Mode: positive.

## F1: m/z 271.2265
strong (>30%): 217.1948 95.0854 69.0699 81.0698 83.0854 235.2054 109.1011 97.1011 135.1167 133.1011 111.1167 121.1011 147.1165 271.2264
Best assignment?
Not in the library, but it fragments like Nephrosteranic acid (CCCCCCCCCCCC1OC(=O)C(C)C1C(=O)O) offset by -27.9949 = -CO. 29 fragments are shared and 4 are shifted. Formula C16H30O3, [M+H]+. The scaffold is a hypothesis. Observed at 387 s.
Assigned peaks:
m/z 271.2264 precursor
m/z 235.2054 C16H27O+
m/z 217.1948 C16H25+
m/z 147.1165 C11H15+
m/z 135.1167 C10H15+
m/z 133.1011 C10H13+
m/z 121.1011 C9H13+
m/z 109.1011 C8H13+
m/z 97.1011 C7H13+
m/z 95.0854 C7H11+
m/z 83.0854 C6H11+
m/z 81.0698 C6H9+
m/z 69.0699 C5H9+

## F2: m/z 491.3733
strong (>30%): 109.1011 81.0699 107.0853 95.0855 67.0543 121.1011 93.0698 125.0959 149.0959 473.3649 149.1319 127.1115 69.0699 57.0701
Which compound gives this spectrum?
Composition C30H51O5+; not identified further. Confidence 1.00. Observed at 465 s.
Assigned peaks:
m/z 149.1319 C11H17+
m/z 149.0959 C10H13O+
m/z 127.1115 C8H15O+
m/z 121.1011 C9H13+
m/z 109.1011 C8H13+
m/z 107.0853 C8H11+
m/z 95.0855 C7H11+
m/z 93.0698 C7H9+
m/z 81.0699 C6H9+
m/z 69.0699 C5H9+
m/z 67.0543 C5H7+
m/z 57.0701 C4H9+

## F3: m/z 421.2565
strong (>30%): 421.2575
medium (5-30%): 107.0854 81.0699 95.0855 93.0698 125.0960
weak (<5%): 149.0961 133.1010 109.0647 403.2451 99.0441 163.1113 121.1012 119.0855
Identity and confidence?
Composition C24H37O6+; not identified further. Confidence 0.96. Observed at 326 s.
Assigned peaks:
m/z 421.2575 precursor
m/z 163.1113 C11H15O+
m/z 149.0961 C10H13O+
m/z 133.1010 C10H13+
m/z 121.1012 C9H13+
m/z 119.0855 C9H11+
m/z 109.0647 C7H9O+
m/z 107.0854 C8H11+
m/z 99.0441 C5H7O2+
m/z 95.0855 C7H11+
m/z 93.0698 C7H9+
m/z 81.0699 C6H9+

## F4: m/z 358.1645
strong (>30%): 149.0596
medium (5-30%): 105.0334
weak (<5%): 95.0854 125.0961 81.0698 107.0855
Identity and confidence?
Ion formula probably C20H24NO5+. Confidence 0.56. Observed at 363 s.
Assigned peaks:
m/z 149.0596 C9H9O2+
m/z 107.0855 C8H11+
m/z 105.0334 C7H5O+
m/z 95.0854 C7H11+
m/z 81.0698 C6H9+

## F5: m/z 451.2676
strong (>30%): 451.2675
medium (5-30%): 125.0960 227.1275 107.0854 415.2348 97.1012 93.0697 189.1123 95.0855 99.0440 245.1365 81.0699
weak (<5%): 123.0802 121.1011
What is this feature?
Composition C25H39O7+; not identified further. Confidence 0.93. Observed at 321 s.
Assigned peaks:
m/z 451.2675 precursor
m/z 227.1275 C12H19O4+
m/z 189.1123 C9H17O4+
m/z 123.0802 C8H11O+
m/z 121.1011 C9H13+
m/z 107.0854 C8H11+
m/z 99.0440 C5H7O2+
m/z 97.1012 C7H13+
m/z 95.0855 C7H11+
m/z 93.0697 C7H9+
m/z 81.0699 C6H9+

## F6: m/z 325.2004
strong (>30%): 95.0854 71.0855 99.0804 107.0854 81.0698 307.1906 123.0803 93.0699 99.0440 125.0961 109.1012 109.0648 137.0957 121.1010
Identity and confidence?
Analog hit: FA 18:3;O2 | [M+H-H2O]+ | delta +31.9898 | +O2. (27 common, 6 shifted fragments) Ion formula C18H29O5+. The link is tentative. Observed at 327 s.
Assigned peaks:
m/z 307.1906 C18H27O4+
m/z 137.0957 C9H13O+
m/z 123.0803 C8H11O+
m/z 121.1010 C9H13+
m/z 109.1012 C8H13+
m/z 109.0648 C7H9O+
m/z 107.0854 C8H11+
m/z 99.0440 C5H7O2+
m/z 95.0854 C7H11+
m/z 93.0699 C7H9+
m/z 81.0698 C6H9+

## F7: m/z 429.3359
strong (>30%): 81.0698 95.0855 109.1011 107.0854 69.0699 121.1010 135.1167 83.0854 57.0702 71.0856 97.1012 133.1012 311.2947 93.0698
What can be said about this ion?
Composition C28H45O3+; not identified further. Confidence 1.00. Observed at 465 s.
Candidates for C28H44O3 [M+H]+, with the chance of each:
33% Ergosterol peroxide, CC(C)C(C)C=CC(C)C1CCC2C1(C)CCC1C23C=CC2(CC(O)CCC12C)OO3
67% none of these
Assigned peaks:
m/z 311.2947 C20H39O2+
m/z 135.1167 C10H15+
m/z 133.1012 C10H13+
m/z 121.1010 C9H13+
m/z 109.1011 C8H13+
m/z 107.0854 C8H11+
m/z 97.1012 C7H13+
m/z 95.0855 C7H11+
m/z 93.0698 C7H9+
m/z 83.0854 C6H11+
m/z 81.0698 C6H9+
m/z 71.0856 C5H11+
m/z 69.0699 C5H9+
m/z 57.0702 C4H9+

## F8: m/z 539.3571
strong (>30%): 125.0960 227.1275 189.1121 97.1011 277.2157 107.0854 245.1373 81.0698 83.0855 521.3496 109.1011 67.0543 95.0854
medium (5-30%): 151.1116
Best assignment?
Ion formula probably C30H51O8+. Confidence 0.88. Observed at 322 s.
Assigned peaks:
m/z 277.2157 C18H29O2+
m/z 245.1373 C12H21O5+
m/z 227.1275 C12H19O4+
m/z 189.1121 C9H17O4+
m/z 151.1116 C10H15O+
m/z 109.1011 C8H13+
m/z 107.0854 C8H11+
m/z 97.1011 C7H13+
m/z 95.0854 C7H11+
m/z 83.0855 C6H11+
m/z 81.0698 C6H9+
m/z 67.0543 C5H7+

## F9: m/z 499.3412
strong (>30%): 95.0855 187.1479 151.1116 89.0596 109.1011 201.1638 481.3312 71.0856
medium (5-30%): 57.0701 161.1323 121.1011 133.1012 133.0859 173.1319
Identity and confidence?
Likely formula C31H46O5 ([M+H]+, ion C31H47O5+). Confidence 0.84. Observed at 442 s.
Assigned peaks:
m/z 481.3312 C31H45O4+
m/z 201.1638 C15H21+
m/z 187.1479 C14H19+
m/z 173.1319 C13H17+
m/z 161.1323 C12H17+
m/z 151.1116 C10H15O+
m/z 133.1012 C10H13+
m/z 121.1011 C9H13+
m/z 109.1011 C8H13+
m/z 95.0855 C7H11+
m/z 71.0856 C5H11+
m/z 57.0701 C4H9+

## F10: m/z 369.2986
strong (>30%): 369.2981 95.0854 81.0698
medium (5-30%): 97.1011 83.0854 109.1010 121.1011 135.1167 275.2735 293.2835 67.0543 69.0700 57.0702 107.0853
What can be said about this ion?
Composition C22H41O4+; not identified further. Confidence 1.00. Observed at 464 s.
Assigned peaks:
m/z 369.2981 precursor
m/z 293.2835 C20H37O+
m/z 275.2735 C20H35+
m/z 135.1167 C10H15+
m/z 121.1011 C9H13+
m/z 109.1010 C8H13+
m/z 107.0853 C8H11+
m/z 97.1011 C7H13+
m/z 95.0854 C7H11+
m/z 83.0854 C6H11+
m/z 81.0698 C6H9+
m/z 69.0700 C5H9+
m/z 67.0543 C5H7+
m/z 57.0702 C4H9+

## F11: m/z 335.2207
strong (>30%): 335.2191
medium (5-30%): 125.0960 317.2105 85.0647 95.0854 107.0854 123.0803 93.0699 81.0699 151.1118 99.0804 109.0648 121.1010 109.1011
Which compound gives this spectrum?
No annotation. Observed at 334 s.

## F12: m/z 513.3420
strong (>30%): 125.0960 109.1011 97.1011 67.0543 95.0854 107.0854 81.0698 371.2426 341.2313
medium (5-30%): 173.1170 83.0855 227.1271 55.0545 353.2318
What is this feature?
Formula C28H48O8 ([M+H]+), rings plus double bonds: 5. No structure assigned. Observed at 359 s.
Assigned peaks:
m/z 371.2426 C20H35O6+
m/z 353.2318 C20H33O5+
m/z 341.2313 C19H33O5+
m/z 227.1271 C12H19O4+
m/z 173.1170 C9H17O3+
m/z 109.1011 C8H13+
m/z 107.0854 C8H11+
m/z 97.1011 C7H13+
m/z 95.0854 C7H11+
m/z 83.0855 C6H11+
m/z 81.0698 C6H9+
m/z 67.0543 C5H7+
m/z 55.0545 C4H7+

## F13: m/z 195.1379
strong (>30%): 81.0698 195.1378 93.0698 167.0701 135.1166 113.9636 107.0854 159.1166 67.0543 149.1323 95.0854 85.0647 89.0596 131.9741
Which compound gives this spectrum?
Composition C12H19O2+; not identified further. Confidence 1.00. Observed at 356 s.
Assigned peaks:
m/z 195.1378 precursor
m/z 159.1166 C12H15+
m/z 149.1323 C11H17+
m/z 135.1166 C10H15+
m/z 107.0854 C8H11+
m/z 95.0854 C7H11+
m/z 93.0698 C7H9+
m/z 85.0647 C5H9O+
m/z 81.0698 C6H9+
m/z 67.0543 C5H7+

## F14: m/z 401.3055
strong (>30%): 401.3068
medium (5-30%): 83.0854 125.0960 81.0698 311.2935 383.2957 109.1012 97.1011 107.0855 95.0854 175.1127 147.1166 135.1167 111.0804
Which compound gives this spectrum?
Ion formula probably C26H41O3+. Confidence 0.88. Observed at 395 s.
Candidates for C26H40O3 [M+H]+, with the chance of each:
21% Inecalcitol, CC(CC#CC(C)(C)O)C1CCC2C(=CC=C3CC(O)CC(O)C3)CCCC21C
5% CCC(=O)CCC(C)C1CCC2C3C(=O)C=C4CC(O)CCC4(C)C3CCC12C (in silico)
5% CC(=O)C(C)CC(C)C1CCC2C3C(=O)CC4CC(=O)CCC4(C)C3CCC12C
4% CC=C1C(=O)C2C(CCC3(C)C(C(C)CCC=O)CCC23)C2(C)CCC(O)CC12
65% none of these
Assigned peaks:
m/z 401.3068 precursor
m/z 147.1166 C11H15+
m/z 135.1167 C10H15+
m/z 111.0804 C7H11O+
m/z 109.1012 C8H13+
m/z 107.0855 C8H11+
m/z 97.1011 C7H13+
m/z 95.0854 C7H11+
m/z 83.0854 C6H11+
m/z 81.0698 C6H9+

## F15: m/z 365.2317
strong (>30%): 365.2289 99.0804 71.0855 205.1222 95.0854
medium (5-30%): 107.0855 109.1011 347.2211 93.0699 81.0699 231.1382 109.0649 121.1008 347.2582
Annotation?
No confident match or formula. Observed at 386 s.

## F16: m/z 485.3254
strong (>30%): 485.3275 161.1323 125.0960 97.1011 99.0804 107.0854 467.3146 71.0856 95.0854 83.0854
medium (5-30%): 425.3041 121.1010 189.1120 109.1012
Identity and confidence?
Composition C30H45O5+; not identified further. Confidence 1.00. Observed at 397 s.
Assigned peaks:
m/z 485.3275 precursor
m/z 467.3146 C30H43O4+
m/z 425.3041 C28H41O3+
m/z 189.1120 C9H17O4+
m/z 161.1323 C12H17+
m/z 121.1010 C9H13+
m/z 109.1012 C8H13+
m/z 107.0854 C8H11+
m/z 99.0804 C6H11O+
m/z 97.1011 C7H13+
m/z 95.0854 C7H11+
m/z 83.0854 C6H11+
m/z 71.0856 C5H11+

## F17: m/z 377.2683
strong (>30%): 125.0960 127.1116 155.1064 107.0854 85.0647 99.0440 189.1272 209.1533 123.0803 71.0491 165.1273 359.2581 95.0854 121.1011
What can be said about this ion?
Level 4: C23H37O4+. Observed at 302 s.
Assigned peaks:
m/z 359.2581 C23H35O3+
m/z 209.1533 C13H21O2+
m/z 189.1272 C13H17O+
m/z 165.1273 C11H17O+
m/z 155.1064 C9H15O2+
m/z 127.1116 C8H15O+
m/z 123.0803 C8H11O+
m/z 121.1011 C9H13+
m/z 107.0854 C8H11+
m/z 99.0440 C5H7O2+
m/z 95.0854 C7H11+
m/z 85.0647 C5H9O+
m/z 71.0491 C4H7O+

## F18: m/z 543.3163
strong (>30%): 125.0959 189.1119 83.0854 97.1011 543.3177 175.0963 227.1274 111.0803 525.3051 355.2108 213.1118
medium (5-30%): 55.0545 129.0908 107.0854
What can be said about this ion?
Ion formula probably C28H47O10+. Confidence 0.88. Observed at 331 s.
Assigned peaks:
m/z 543.3177 precursor
m/z 525.3051 C28H45O9+
m/z 355.2108 C19H31O6+
m/z 227.1274 C12H19O4+
m/z 213.1118 C11H17O4+
m/z 189.1119 C9H17O4+
m/z 175.0963 C8H15O4+
m/z 129.0908 C7H13O2+
m/z 111.0803 C7H11O+
m/z 107.0854 C8H11+
m/z 97.1011 C7H13+
m/z 83.0854 C6H11+
m/z 55.0545 C4H7+

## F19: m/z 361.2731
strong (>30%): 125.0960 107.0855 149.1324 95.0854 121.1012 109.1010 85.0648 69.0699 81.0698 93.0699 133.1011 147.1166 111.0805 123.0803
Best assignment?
Composition C23H37O3+; not identified further. Confidence 0.99. Observed at 376 s.
Assigned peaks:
m/z 149.1324 C11H17+
m/z 147.1166 C11H15+
m/z 133.1011 C10H13+
m/z 123.0803 C8H11O+
m/z 121.1012 C9H13+
m/z 111.0805 C7H11O+
m/z 109.1010 C8H13+
m/z 107.0855 C8H11+
m/z 95.0854 C7H11+
m/z 93.0699 C7H9+
m/z 85.0648 C5H9O+
m/z 81.0698 C6H9+
m/z 69.0699 C5H9+

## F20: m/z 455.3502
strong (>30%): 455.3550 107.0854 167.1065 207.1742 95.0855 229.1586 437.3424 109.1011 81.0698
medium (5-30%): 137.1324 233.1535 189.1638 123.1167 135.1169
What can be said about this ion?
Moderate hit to 3-Hydroxy-11-ursen-28,13-olide, C12(C)CCC34CCC(C)C(C)C3C1(C=CC1C3(C)CCC(O)C(C)(C)C3CCC12C)OC4=O; C30H46O3 as [M+H]+. The formula is firmer than the structure. The isomer CC(=CCCC(C)C1CCC2(C)C3=CCC4C(C)(C)C(=O)CCC4(C)C3CCC12C)C(=O)O fits about as well. Belongs to Lipids and lipid-like molecules > Prenol lipids. Observed at 457 s.
Assigned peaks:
m/z 455.3550 precursor
m/z 437.3424 C30H45O2+
m/z 229.1586 C16H21O+
m/z 207.1742 C14H23O+
m/z 189.1638 C14H21+
m/z 135.1169 C10H15+
m/z 123.1167 C9H15+
m/z 109.1011 C8H13+
m/z 107.0854 C8H11+
m/z 95.0855 C7H11+
m/z 81.0698 C6H9+

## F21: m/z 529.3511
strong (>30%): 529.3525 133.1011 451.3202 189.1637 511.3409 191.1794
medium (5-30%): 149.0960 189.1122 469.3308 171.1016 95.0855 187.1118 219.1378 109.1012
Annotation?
Precursor ion composition C32H49O6+; no structure assigned. Observed at 459 s.
Assigned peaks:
m/z 529.3525 precursor
m/z 511.3409 C32H47O5+
m/z 469.3308 C30H45O4+
m/z 451.3202 C30H43O3+
m/z 219.1378 C14H19O2+
m/z 191.1794 C14H23+
m/z 189.1637 C14H21+
m/z 189.1122 C9H17O4+
m/z 187.1118 C13H15O+
m/z 171.1016 C9H15O3+
m/z 149.0960 C10H13O+
m/z 133.1011 C10H13+
m/z 109.1012 C8H13+
m/z 95.0855 C7H11+

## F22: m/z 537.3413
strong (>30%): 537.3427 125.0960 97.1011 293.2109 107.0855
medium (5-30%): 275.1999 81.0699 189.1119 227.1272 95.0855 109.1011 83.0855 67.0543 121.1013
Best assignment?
C30H49O8+ fits the precursor and fragments; [M+H]+ of C30H48O8. Structure not assigned. Observed at 396 s.
Assigned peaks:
m/z 537.3427 precursor
m/z 293.2109 C18H29O3+
m/z 275.1999 C18H27O2+
m/z 227.1272 C12H19O4+
m/z 189.1119 C9H17O4+
m/z 121.1013 C9H13+
m/z 109.1011 C8H13+
m/z 107.0855 C8H11+
m/z 97.1011 C7H13+
m/z 95.0855 C7H11+
m/z 83.0855 C6H11+
m/z 81.0699 C6H9+
m/z 67.0543 C5H7+

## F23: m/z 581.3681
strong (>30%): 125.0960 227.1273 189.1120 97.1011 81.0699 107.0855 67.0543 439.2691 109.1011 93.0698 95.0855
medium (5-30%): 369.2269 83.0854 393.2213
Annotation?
Composition C32H53O9+; not identified further. Confidence 0.99. Observed at 371 s.
Assigned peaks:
m/z 439.2691 C24H39O7+
m/z 369.2269 C20H33O6+
m/z 227.1273 C12H19O4+
m/z 189.1120 C9H17O4+
m/z 109.1011 C8H13+
m/z 107.0855 C8H11+
m/z 97.1011 C7H13+
m/z 95.0855 C7H11+
m/z 93.0698 C7H9+
m/z 83.0854 C6H11+
m/z 81.0699 C6H9+
m/z 67.0543 C5H7+

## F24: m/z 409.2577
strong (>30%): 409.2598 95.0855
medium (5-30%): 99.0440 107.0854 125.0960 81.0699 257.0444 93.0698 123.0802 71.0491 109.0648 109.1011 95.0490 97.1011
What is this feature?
Level 4: C23H37O6+. Observed at 333 s.
Assigned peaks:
m/z 409.2598 precursor
m/z 123.0802 C8H11O+
m/z 109.1011 C8H13+
m/z 109.0648 C7H9O+
m/z 107.0854 C8H11+
m/z 99.0440 C5H7O2+
m/z 97.1011 C7H13+
m/z 95.0855 C7H11+
m/z 95.0490 C6H7O+
m/z 93.0698 C7H9+
m/z 81.0699 C6H9+
m/z 71.0491 C4H7O+

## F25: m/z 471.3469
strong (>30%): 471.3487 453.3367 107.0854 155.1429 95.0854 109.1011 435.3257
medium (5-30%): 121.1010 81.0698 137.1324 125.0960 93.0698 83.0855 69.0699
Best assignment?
Composition C30H47O4+; not identified further. Confidence 1.00. Observed at 367 s.
Assigned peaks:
m/z 471.3487 precursor
m/z 453.3367 C30H45O3+
m/z 435.3257 C30H43O2+
m/z 155.1429 C10H19O+
m/z 137.1324 C10H17+
m/z 121.1010 C9H13+
m/z 109.1011 C8H13+
m/z 107.0854 C8H11+
m/z 95.0854 C7H11+
m/z 93.0698 C7H9+
m/z 83.0855 C6H11+
m/z 81.0698 C6H9+
m/z 69.0699 C5H9+

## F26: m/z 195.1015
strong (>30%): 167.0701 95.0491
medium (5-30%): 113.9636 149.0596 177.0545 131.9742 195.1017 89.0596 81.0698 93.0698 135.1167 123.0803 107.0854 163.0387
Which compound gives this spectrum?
Composition C11H15O3+; not identified further. Confidence 1.00. Observed at 347 s.
Assigned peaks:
m/z 195.1017 precursor
m/z 167.0701 C9H11O3+
m/z 149.0596 C9H9O2+
m/z 123.0803 C8H11O+
m/z 107.0854 C8H11+
m/z 95.0491 C6H7O+
m/z 93.0698 C7H9+
m/z 81.0698 C6H9+

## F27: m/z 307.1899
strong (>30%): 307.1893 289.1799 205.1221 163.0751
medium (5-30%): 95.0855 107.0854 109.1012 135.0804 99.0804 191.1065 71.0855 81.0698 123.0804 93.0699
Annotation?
Composition C18H27O4+; not identified further. Confidence 1.00. Observed at 316 s.
Assigned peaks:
m/z 307.1893 precursor
m/z 289.1799 C18H25O3+
m/z 205.1221 C13H17O2+
m/z 191.1065 C12H15O2+
m/z 163.0751 C10H11O2+
m/z 135.0804 C9H11O+
m/z 123.0804 C8H11O+
m/z 109.1012 C8H13+
m/z 107.0854 C8H11+
m/z 99.0804 C6H11O+
m/z 95.0855 C7H11+
m/z 93.0699 C7H9+
m/z 81.0698 C6H9+
m/z 71.0855 C5H11+

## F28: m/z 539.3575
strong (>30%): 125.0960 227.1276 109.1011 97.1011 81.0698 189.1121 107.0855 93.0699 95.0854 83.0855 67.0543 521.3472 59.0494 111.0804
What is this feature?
Ion formula probably C30H51O8+. Confidence 0.88. Observed at 395 s.
Assigned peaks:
m/z 521.3472 C30H49O7+
m/z 227.1276 C12H19O4+
m/z 189.1121 C9H17O4+
m/z 111.0804 C7H11O+
m/z 109.1011 C8H13+
m/z 107.0855 C8H11+
m/z 97.1011 C7H13+
m/z 95.0854 C7H11+
m/z 93.0699 C7H9+
m/z 83.0855 C6H11+
m/z 81.0698 C6H9+
m/z 67.0543 C5H7+
m/z 59.0494 C3H7O+

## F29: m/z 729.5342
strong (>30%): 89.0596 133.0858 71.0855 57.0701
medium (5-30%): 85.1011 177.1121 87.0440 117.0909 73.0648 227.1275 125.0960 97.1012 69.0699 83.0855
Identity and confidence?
Composition C37H77O13+; not identified further. Class: Organooxygen compounds. Confidence 0.99. Observed at 433 s.
Assigned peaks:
m/z 227.1275 C12H19O4+
m/z 177.1121 C8H17O4+
m/z 133.0858 C6H13O3+
m/z 117.0909 C6H13O2+
m/z 97.1012 C7H13+
m/z 89.0596 C4H9O2+
m/z 87.0440 C4H7O2+
m/z 85.1011 C6H13+
m/z 83.0855 C6H11+
m/z 73.0648 C4H9O+
m/z 71.0855 C5H11+
m/z 69.0699 C5H9+
m/z 57.0701 C4H9+

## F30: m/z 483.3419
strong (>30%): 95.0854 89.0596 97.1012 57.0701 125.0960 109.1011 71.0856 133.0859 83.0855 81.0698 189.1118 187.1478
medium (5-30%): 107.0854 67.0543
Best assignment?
Formula C26H46N2O6 ([M+H]+), rings plus double bonds: 5. No structure assigned. Observed at 468 s.
Assigned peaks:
m/z 189.1118 C9H17O4+
m/z 187.1478 C14H19+
m/z 109.1011 C8H13+
m/z 107.0854 C8H11+
m/z 97.1012 C7H13+
m/z 95.0854 C7H11+
m/z 83.0855 C6H11+
m/z 81.0698 C6H9+
m/z 71.0856 C5H11+
m/z 67.0543 C5H7+
m/z 57.0701 C4H9+

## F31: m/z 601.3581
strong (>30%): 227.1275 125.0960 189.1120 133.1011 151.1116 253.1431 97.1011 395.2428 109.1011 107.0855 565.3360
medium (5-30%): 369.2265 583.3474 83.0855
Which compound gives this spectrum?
Ion formula probably C31H53O11+. This ion alone may not settle the call. Confidence 0.54. Observed at 363 s.
Assigned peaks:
m/z 583.3474 C31H51O10+
m/z 565.3360 C31H49O9+
m/z 395.2428 C22H35O6+
m/z 369.2265 C20H33O6+
m/z 253.1431 C14H21O4+
m/z 227.1275 C12H19O4+
m/z 189.1120 C9H17O4+
m/z 151.1116 C10H15O+
m/z 133.1011 C10H13+
m/z 109.1011 C8H13+
m/z 107.0855 C8H11+
m/z 97.1011 C7H13+
m/z 83.0855 C6H11+

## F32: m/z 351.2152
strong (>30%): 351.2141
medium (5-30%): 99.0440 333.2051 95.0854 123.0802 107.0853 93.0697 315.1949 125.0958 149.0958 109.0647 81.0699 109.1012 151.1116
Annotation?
Unknown. Observed at 306 s.

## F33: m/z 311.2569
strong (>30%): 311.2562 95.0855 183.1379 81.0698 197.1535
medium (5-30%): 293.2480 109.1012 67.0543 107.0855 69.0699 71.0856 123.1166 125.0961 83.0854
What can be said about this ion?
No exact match. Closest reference: 8-hydroxy-8-(3-octyloxiran-2-yl)octanoic acid, CCCCCCCCC1OC1C(O)CCCCCCC(=O)O ([M+H-H2O]+ 297.2424), shifted by +14.0157 (+CH2). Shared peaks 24, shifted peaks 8. Ion formula C19H35O3+. Treat the relationship as a lead only. Observed at 443 s.
Assigned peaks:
m/z 311.2562 precursor
m/z 293.2480 C19H33O2+
m/z 197.1535 C12H21O2+
m/z 183.1379 C11H19O2+
m/z 123.1166 C9H15+
m/z 109.1012 C8H13+
m/z 107.0855 C8H11+
m/z 95.0855 C7H11+
m/z 83.0854 C6H11+
m/z 81.0698 C6H9+
m/z 71.0856 C5H11+
m/z 69.0699 C5H9+
m/z 67.0543 C5H7+

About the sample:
Source given for the study: built environment
MS platform: Q Exactive
Extract: 50% ethanol
Method: C18 positive ESI Q Exactive Plus
Dataset: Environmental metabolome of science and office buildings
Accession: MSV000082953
